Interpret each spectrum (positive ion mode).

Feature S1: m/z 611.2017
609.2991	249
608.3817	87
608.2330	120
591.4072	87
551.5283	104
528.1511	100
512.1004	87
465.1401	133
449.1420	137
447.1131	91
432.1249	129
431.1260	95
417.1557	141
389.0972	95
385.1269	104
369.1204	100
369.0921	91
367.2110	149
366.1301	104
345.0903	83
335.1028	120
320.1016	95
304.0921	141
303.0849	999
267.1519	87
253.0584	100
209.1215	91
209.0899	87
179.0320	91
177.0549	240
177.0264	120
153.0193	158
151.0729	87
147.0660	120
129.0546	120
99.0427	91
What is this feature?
Neohesperidin, COc1ccc(C2CC(=O)c3c(O)cc(OC4OC(CO)C(O)C(O)C4OC4OC(C)C(O)C(O)C4O)cc3O2)cc1O or a close isomer (C28H34O15, [M+H]+). tR 2.7 min.
Peak assignments: 99.0427 C5H7O2+; 129.0546 C6H9O3+; 147.0660 C6H11O4+; 151.0729 C9H11O2+; 177.0549 C10H9O3+; 179.0320 C9H7O4+; 303.0849 C16H15O6+; 335.1028 C24H15O2+; 367.2110 C20H31O6+; 369.0921 C20H17O7+; 385.1269 C21H21O7+; 447.1131 C18H23O13+; 449.1420 C22H25O10+; 465.1401 C22H25O11+
Ranked candidates for C28H34O15 [M+H]+: Neohesperidin, COc1ccc(C2CC(=O)c3c(O)cc(OC4OC(CO)C(O)C(O)C4OC4OC(C)C(O)C(O)C4O)cc3O2)cc1O: 44%; Hesperidin, COc1ccc(C2CC(=O)c3c(O)cc(OC4OC(COC5OC(C)C(O)C(O)C5O)C(O)C(O)C4O)cc3O2)cc1O: 12%; COc1cc(C2CC(=O)c3c(O)cc(OC4OC(CO)C(O)C(O)C4OC4OC(C)C(O)C(O)C4O)cc3O2)ccc1O: 4%; COc1ccc(C=CC(=O)c2c(O)cc(OC3OC(CO)C(O)C(O)C3OC3OC(C)C(O)C(O)C3O)cc2O)cc1O: 4%; COc1cc(O)cc(C2CC(=O)c3c(O)cc(OC4OC(CO)C(O)C(O)C4OC4OC(C)C(O)C(O)C4O)cc3O2)c1: 4%; other: 32%

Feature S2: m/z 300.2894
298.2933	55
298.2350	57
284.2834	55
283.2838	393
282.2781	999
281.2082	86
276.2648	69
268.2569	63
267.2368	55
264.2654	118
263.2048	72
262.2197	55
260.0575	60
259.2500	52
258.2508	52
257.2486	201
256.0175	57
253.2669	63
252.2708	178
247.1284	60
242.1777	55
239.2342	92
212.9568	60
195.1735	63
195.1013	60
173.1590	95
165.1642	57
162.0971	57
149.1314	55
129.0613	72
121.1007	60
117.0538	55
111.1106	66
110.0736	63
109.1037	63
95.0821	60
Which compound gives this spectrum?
Composition C18H38NO2+; not identified further. tR 5.3 min.
Peak assignments: 121.1007 C9H13+; 149.1314 C11H17+; 239.2342 C16H31O+; 257.2486 C16H33O2+; 264.2654 C18H34N+; 282.2781 C18H36NO+

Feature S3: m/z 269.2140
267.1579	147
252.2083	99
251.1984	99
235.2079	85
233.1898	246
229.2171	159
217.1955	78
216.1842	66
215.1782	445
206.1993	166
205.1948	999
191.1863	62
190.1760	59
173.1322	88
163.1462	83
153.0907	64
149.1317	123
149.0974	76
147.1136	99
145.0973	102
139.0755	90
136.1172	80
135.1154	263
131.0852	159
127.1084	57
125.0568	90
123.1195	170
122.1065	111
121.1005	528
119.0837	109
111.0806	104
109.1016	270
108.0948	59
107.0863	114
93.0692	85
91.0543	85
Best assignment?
Composition C16H29O3+; not identified further. tR 6.0 min.
Peak assignments: 91.0543 C7H7+; 93.0692 C7H9+; 107.0863 C8H11+; 109.1016 C8H13+; 111.0806 C7H11O+; 119.0837 C9H11+; 121.1005 C9H13+; 131.0852 C10H11+; 135.1154 C10H15+; 139.0755 C8H11O2+; 149.1317 C11H17+; 153.0907 C9H13O2+; 163.1462 C12H19+; 173.1322 C13H17+; 205.1948 C15H25+; 215.1782 C16H23+; 233.1898 C16H25O+; 251.1984 C16H27O2+

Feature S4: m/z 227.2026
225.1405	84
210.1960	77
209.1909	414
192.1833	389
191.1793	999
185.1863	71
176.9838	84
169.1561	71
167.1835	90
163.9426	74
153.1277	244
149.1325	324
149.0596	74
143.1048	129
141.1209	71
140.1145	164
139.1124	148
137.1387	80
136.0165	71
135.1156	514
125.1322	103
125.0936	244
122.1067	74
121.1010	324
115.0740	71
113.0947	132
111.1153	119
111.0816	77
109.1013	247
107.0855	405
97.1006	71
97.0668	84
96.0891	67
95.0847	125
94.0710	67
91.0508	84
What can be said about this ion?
Composition C14H27O2+; not identified further. tR 6.5 min.
Peak assignments: 95.0847 C7H11+; 97.1006 C7H13+; 107.0855 C8H11+; 109.1013 C8H13+; 111.0816 C7H11O+; 111.1153 C8H15+; 113.0947 C7H13O+; 115.0740 C6H11O2+; 121.1010 C9H13+; 125.0936 C8H13O+; 125.1322 C9H17+; 139.1124 C9H15O+; 143.1048 C8H15O2+; 149.1325 C11H17+; 153.1277 C10H17O+; 169.1561 C11H21O+; 191.1793 C14H23+; 209.1909 C14H25O+
Ranked candidates for C14H26O2 [M+H]+: delta-Tetradecalactone, CCCCCCCCCC1CCCC(=O)O1: 18%; 5-(5-methylnonyl)oxolan-2-one, CCCCC(C)CCCCC1CCC(=O)O1: 3%; other: 79%

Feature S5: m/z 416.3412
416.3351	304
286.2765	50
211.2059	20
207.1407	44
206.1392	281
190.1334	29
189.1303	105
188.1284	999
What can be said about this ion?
Ion C23H46NO5+, likely [M+H]+ of C23H45NO5; structure open. Class: Fatty Acyls. tR 7.0 min.
Peak assignments: 188.1284 C9H18NO3+; 206.1392 C9H20NO4+; 416.3351 C23H46NO5+ (precursor)
Ranked candidates for C23H45NO5 [M+H]+: CCCCCCCCCCCCCC(=O)OCCCNC(=O)C(O)C(C)(C)CO (in silico): 14%; other: 86%

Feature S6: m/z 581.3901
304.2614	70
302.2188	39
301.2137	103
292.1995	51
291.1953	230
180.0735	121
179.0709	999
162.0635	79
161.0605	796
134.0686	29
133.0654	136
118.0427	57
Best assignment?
Composition C36H53O6+; not identified further. Class: Cinnamic acids and derivatives. tR 7.2 min.
Peak assignments: 133.0654 C9H9O+; 161.0605 C10H9O2+; 179.0709 C10H11O3+; 291.1953 C18H27O3+; 301.2137 C20H29O2+
Ranked candidates for C18H26O3 [2M+H]+: Octinoxate, CCCCC(CC)COC(=O)C=Cc1ccc(OC)cc1: 30%; octyl 3-(4-methoxyphenyl)prop-2-enoate, CCCCCCCCOC(=O)C=Cc1ccc(OC)cc1: 17%; octan-2-yl (E)-3-(4-methoxyphenyl)prop-2-enoate, CCCCCCC(C)OC(=O)C=Cc1ccc(OC)cc1: 3%; octan-3-yl 3-(4-methoxyphenyl)prop-2-enoate, CCCCCC(CC)OC(=O)C=Cc1ccc(OC)cc1: 3%; other: 47%

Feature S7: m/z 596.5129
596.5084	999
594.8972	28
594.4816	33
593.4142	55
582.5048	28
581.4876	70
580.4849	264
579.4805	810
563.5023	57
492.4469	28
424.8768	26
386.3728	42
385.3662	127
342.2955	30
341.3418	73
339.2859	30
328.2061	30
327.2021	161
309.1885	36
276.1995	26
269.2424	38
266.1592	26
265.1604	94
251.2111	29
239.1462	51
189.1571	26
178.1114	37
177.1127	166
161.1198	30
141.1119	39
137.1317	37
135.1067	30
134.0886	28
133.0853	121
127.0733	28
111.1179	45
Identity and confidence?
Ion C32H70NO8+, likely [M+NH4]+ of C32H66O8; structure open. Class: Organooxygen compounds. tR 8.6 min.
Peak assignments: 111.1179 C8H15+; 137.1317 C10H17+; 239.1462 C10H23O6+; 265.1604 C12H25O6+; 309.1885 C14H29O7+; 579.4805 C32H67O8+; 596.5084 C32H70NO8+ (precursor)
Ranked candidates for C32H66O8 [M+NH4]+: CCCCCCCCCCCCCCCCCCOCCOCCOCCOCCOCCOCCOCCO: 46%; other: 54%

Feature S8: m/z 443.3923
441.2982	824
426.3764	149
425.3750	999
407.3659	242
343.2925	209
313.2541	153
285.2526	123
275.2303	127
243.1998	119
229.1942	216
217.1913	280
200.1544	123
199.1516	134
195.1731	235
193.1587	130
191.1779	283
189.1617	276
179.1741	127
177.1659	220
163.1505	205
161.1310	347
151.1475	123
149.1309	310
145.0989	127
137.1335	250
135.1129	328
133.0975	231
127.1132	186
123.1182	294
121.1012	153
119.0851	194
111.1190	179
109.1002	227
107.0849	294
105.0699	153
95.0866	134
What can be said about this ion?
Composition C30H51O2+; not identified further. Class: Prenol lipids. tR 8.8 min.
Peak assignments: 95.0866 C7H11+; 105.0699 C8H9+; 107.0849 C8H11+; 109.1002 C8H13+; 119.0851 C9H11+; 121.1012 C9H13+; 137.1335 C10H17+; 145.0989 C11H13+; 149.1309 C11H17+; 151.1475 C11H19+; 161.1310 C12H17+; 189.1617 C14H21+; 191.1779 C14H23+; 193.1587 C13H21O+; 195.1731 C13H23O+; 217.1913 C16H25+; 229.1942 C17H25+; 313.2541 C22H33O+; 407.3659 C30H47+; 425.3750 C30H49O+

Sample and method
Sample origin: Homo sapiens
Mass spectrometer: maXis
Material: skin swab
Dataset: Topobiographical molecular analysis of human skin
